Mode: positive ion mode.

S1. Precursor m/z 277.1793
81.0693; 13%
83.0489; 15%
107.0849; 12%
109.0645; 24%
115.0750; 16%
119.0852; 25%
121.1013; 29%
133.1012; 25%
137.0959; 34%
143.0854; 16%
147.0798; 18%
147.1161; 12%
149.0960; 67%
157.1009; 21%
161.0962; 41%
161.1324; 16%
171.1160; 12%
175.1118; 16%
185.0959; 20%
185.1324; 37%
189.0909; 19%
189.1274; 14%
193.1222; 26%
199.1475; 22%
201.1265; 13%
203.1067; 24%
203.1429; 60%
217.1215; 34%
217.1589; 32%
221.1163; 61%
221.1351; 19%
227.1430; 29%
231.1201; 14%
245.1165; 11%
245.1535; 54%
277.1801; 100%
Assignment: The ion is C17H25O3+. Confidence 1.00. Elutes at 16.2 min.

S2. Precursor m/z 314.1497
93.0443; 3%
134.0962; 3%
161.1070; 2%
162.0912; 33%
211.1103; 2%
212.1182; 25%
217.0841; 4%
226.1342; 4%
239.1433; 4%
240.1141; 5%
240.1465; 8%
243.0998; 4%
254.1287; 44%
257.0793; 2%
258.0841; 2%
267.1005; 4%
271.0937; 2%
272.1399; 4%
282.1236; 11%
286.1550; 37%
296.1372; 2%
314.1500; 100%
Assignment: Main product ions: 286.1550 C16H20N3O2+, 282.1236 C16H16N3O2+, 254.1287 C15H16N3O+, 226.1342 C14H16N3+, 212.1182 C13H14N3+, 162.0912 C10H12NO+. C17H20N3O3+; most likely C17H19N3O3 as [M+H]+. No structure assigned. Confidence 0.76. Elutes at 16.4 min.

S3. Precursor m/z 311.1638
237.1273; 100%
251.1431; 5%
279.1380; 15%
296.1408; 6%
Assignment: Fragment formulas: 279.1380 C19H19O2+, 237.1273 C17H17O+. The ion is C20H23O3+. Confidence 1.00. Elutes at 16.1 min.

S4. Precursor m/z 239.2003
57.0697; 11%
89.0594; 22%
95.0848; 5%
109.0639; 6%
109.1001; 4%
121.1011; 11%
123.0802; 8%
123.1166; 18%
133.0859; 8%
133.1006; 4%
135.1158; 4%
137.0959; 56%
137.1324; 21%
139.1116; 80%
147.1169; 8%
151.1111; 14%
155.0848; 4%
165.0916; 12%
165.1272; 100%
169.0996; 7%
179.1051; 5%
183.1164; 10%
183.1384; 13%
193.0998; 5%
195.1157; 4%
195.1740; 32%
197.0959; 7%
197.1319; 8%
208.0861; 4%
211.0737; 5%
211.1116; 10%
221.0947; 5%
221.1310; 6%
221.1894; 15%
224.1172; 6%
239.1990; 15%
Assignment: The ion is C15H27O2+. Confidence 1.00. Elutes at 16.8 min.

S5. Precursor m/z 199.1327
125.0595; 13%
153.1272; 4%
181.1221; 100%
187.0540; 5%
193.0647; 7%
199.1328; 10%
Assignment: Assigned ions: 181.1221 C11H17O2+, 125.0595 C7H9O2+. The ion is C11H19O3+. Confidence 1.00. Elutes at 16.1 min.

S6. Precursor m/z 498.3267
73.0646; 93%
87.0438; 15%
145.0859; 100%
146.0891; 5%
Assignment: C23H48NO10+; most likely C23H44O10 as [M+NH4]+. No structure assigned. Class: Carboxylic acids and derivatives. Confidence 0.91. Elutes at 17.0 min.

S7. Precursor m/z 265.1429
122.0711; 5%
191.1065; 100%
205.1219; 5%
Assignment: Assigned ions: 205.1219 C13H17O2+, 191.1065 C12H15O2+. The ion is C15H21O4+. Confidence 1.00. Elutes at 17.2 min.

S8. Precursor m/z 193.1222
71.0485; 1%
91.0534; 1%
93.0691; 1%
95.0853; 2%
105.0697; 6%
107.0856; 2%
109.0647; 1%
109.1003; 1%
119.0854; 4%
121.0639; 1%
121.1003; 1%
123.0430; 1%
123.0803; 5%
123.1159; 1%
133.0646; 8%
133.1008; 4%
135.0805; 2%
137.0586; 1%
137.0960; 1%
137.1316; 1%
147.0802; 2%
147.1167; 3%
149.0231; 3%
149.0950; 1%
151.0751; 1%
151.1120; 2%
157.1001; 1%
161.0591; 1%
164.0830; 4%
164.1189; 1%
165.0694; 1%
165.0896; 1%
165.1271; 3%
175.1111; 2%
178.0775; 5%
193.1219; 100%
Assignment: Peaks explained: 133.0646 C9H9O+, 123.0803 C8H11O+, 119.0854 C9H11+, 105.0697 C8H9+. The ion is C12H17O2+. Confidence 0.99. Elutes at 17.1 min.

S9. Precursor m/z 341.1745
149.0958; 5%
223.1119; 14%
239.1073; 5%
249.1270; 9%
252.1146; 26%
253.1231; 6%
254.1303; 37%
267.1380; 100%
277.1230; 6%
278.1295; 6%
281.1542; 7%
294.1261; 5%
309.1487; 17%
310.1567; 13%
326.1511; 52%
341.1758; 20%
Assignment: The ion is C21H25O4+. Confidence 0.99. Elutes at 17.2 min.

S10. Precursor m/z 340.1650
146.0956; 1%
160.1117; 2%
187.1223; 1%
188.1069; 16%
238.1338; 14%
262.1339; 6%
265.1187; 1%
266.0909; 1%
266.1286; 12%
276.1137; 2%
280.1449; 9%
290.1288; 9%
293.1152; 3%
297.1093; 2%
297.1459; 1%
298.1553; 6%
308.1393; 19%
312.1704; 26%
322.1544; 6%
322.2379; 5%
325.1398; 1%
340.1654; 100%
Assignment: Fragment formulas: 312.1704 C18H22N3O2+, 308.1393 C18H18N3O2+, 238.1338 C15H16N3+, 188.1069 C12H14NO+. C19H22N3O3+; most likely C19H21N3O3 as [M+H]+. No structure assigned. Confidence 0.86. Elutes at 16.3 min.

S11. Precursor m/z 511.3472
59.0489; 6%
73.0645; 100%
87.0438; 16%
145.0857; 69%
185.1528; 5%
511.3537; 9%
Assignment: Ion formula probably C25H51O10+. This ion alone may not settle the call. Confidence 0.75. Elutes at 15.5 min.

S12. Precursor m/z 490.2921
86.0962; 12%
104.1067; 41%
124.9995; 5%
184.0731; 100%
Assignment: Fragment formulas: 184.0731 C5H15NO4P+, 124.9995 C2H6O4P+, 104.1067 C5H14NO+, 86.0962 C5H12N+. [M+H]+ of LPC 16:3, C24H44NO7P (rule-based lipid annotation). Elutes at 15.3 min.

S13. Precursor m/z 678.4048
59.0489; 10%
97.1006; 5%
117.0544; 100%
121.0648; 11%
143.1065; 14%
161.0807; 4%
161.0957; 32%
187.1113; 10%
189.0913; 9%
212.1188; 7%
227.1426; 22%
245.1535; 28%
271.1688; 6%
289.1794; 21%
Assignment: C33H60NO13+; most likely C33H56O13 as [M+NH4]+. No structure assigned. Class: Benzene and substituted derivatives. Confidence 0.97. Elutes at 15.6 min.

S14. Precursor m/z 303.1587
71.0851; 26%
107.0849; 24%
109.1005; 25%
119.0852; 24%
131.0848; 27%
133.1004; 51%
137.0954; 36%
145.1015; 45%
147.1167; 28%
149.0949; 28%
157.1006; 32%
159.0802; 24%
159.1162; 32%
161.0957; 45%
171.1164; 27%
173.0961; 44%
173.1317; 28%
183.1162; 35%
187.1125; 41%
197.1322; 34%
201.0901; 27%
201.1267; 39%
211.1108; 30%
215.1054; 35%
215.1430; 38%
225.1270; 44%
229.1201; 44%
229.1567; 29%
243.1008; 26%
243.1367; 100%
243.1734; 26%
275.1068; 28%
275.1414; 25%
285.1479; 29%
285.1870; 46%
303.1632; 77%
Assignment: The ion is C18H23O4+. Confidence 0.98. Elutes at 15.9 min.

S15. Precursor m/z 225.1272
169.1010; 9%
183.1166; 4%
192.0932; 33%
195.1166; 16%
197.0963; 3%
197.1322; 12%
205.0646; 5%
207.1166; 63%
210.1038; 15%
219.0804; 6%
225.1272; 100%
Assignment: The ion is C16H17O+. Confidence 0.99. Elutes at 16.1 min.

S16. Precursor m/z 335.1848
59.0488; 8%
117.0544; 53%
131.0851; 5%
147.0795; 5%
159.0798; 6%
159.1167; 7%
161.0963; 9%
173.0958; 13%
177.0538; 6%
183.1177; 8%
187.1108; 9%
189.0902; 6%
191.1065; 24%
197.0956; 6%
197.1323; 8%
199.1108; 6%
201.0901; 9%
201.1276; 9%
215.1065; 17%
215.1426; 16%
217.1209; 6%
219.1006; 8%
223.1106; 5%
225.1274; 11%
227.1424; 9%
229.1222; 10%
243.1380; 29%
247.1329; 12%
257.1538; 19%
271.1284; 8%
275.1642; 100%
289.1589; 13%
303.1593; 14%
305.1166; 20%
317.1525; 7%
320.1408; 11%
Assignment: The ion is C19H27O5+. Confidence 0.94. Elutes at 15.3 min.

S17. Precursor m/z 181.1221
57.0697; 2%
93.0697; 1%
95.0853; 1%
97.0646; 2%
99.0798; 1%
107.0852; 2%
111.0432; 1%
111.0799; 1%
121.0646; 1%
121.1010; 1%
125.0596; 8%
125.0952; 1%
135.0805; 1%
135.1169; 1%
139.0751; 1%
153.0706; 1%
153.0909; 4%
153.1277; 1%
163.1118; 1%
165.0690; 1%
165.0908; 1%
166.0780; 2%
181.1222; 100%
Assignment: The ion is C11H17O2+. Confidence 1.00. Elutes at 16.1 min.

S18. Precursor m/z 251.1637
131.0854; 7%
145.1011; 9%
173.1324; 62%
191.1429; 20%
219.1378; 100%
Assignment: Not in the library, but it fragments like Methyl jasmonate (CCC=CCC1C(=O)CCC1CC(=O)OC) offset by +26.0157 = +C2H2. That gives C15H22O3 ([M+H]+). The link is tentative. Elutes at 15.8 min.

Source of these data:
Source given for the study: environmental samples
Instrument: Q Exactive
Preparation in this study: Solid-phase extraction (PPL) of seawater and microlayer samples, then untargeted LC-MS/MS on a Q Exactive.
Extract: solid-phase extraction (PPL)
Material: dissolved organic matter
Setting: seaspray mesocosm
Title: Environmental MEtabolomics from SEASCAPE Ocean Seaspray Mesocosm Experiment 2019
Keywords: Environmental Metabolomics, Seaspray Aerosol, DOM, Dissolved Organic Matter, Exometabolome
